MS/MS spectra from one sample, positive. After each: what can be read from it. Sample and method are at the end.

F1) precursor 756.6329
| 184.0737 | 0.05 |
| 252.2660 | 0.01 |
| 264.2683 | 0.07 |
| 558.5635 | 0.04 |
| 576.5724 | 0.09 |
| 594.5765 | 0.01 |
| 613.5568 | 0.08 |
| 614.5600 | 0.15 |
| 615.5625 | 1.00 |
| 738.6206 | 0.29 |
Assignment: Composition C44H86NO8+; not identified further. Class: Sphingolipids. Retention 441 s.
Annotated peaks: 264.2683 C18H34N+ | 576.5724 C38H74NO2+ | 613.5568 C41H73O3+ | 615.5625 C37H75O6+

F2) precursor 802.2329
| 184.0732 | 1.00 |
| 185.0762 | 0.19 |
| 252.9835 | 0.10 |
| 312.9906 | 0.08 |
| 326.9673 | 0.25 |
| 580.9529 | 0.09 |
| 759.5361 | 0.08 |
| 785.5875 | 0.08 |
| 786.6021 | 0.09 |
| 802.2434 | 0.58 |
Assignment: No annotation. Retention 444 s.

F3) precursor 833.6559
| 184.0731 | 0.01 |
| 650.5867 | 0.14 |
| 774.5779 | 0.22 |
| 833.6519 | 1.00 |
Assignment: [M+Na]+ of SM 42:3;O2, C47H91N2O6P. Retention 446 s.
Annotated peaks: 774.5779 C44H82NNaO6P+ (loss of C3H9N) | 833.6519 C47H91N2NaO6P+ (precursor)

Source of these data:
Run type: pooled QC
Project: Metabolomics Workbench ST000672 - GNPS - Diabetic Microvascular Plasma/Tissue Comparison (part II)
